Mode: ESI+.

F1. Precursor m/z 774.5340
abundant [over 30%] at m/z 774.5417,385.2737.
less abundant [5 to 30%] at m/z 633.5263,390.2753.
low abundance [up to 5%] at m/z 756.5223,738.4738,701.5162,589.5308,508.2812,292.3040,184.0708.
The ion is C45H77NO7P+. Class: Glycerophospholipids. It comes off at 398 s.
Fragment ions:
  m/z 385.2737 C25H37O3+
  m/z 390.2753 C20H41NO4P+
  m/z 508.2812 C27H43NO6P+
  m/z 633.5263 C43H69O3+
  m/z 774.5417 precursor

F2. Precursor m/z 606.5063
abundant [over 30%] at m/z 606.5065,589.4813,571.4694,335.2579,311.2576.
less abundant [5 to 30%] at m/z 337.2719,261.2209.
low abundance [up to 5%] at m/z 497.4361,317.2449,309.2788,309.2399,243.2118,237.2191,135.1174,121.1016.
[M+NH4]+ of DG 16:1_18:3, C37H64O5 (rule-based lipid annotation). It comes off at 400 s.
Fragment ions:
  m/z 261.2209 C18H29O+
  m/z 311.2576 C19H35O3+
  m/z 335.2579 C21H35O3+
  m/z 337.2719 C21H37O3+
  m/z 571.4694 C37H63O4+
  m/z 589.4813 C37H65O5+
  m/z 606.5065 precursor

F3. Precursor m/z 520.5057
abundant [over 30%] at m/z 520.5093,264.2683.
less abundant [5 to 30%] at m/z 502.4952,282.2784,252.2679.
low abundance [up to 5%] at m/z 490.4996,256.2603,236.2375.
The ion is C34H66NO2+. Class: Sphingolipids. It comes off at 407 s.
Fragment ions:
  m/z 236.2375 C16H30N+
  m/z 252.2679 C17H34N+
  m/z 264.2683 C18H34N+
  m/z 282.2784 C18H36NO+
  m/z 502.4952 C34H64NO+
  m/z 520.5093 precursor

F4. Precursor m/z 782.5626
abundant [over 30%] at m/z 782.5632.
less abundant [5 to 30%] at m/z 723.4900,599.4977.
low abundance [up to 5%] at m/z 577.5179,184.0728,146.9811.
Lipid PC 34:1 (C42H82NO8P, [M+Na]+); chains and positions are not fixed. It comes off at 396 s.
Fragment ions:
  m/z 146.9811 C2H5NaO4P+
  m/z 723.4900 C39H73NaO8P+
  m/z 782.5632 precursor

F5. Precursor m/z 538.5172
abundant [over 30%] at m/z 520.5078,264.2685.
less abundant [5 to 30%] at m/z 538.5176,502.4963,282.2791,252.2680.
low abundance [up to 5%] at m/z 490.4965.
Head-group and chain ions give ceramide: Cer 18:1;O2/16:0, C34H67NO3, [M+H]+. It comes off at 405 s.
Fragment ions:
  m/z 252.2680 C17H34N+
  m/z 264.2685 C18H34N+
  m/z 282.2791 C18H36NO+
  m/z 502.4963 C34H64NO+
  m/z 520.5078 C34H66NO2+
  m/z 538.5176 precursor

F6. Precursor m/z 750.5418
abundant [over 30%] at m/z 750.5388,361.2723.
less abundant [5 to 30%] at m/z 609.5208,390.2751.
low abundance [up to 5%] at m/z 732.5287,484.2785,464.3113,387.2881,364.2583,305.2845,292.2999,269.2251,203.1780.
Ion C43H77NO7P+, likely [M+H]+ of C43H76NO7P; structure open. Class: Glycerophospholipids. It comes off at 403 s.
Fragment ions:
  m/z 269.2251 C20H29+
  m/z 292.2999 C20H38N+
  m/z 361.2723 C23H37O3+
  m/z 387.2881 C25H39O3+
  m/z 390.2751 C20H41NO4P+
  m/z 732.5287 C43H75NO6P+
  m/z 750.5388 precursor

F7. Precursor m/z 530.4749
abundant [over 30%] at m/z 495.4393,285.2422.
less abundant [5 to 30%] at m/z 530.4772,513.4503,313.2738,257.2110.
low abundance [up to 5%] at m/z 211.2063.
Head-group and chain ions give diacylglycerol: DG 14:0_14:0, C31H60O5, [M+NH4]+. The spectrum gives chain length, not branching or attachment site. It comes off at 400 s.
Fragment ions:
  m/z 257.2110 C15H29O3+
  m/z 285.2422 C17H33O3+
  m/z 313.2738 C19H37O3+
  m/z 495.4393 C31H59O4+
  m/z 513.4503 C31H61O5+
  m/z 530.4772 precursor

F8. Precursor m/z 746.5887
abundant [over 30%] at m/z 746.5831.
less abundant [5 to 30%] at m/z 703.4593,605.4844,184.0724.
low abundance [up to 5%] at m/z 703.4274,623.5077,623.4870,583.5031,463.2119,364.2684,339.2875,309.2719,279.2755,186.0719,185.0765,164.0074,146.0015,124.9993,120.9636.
Unknown. It comes off at 395 s.

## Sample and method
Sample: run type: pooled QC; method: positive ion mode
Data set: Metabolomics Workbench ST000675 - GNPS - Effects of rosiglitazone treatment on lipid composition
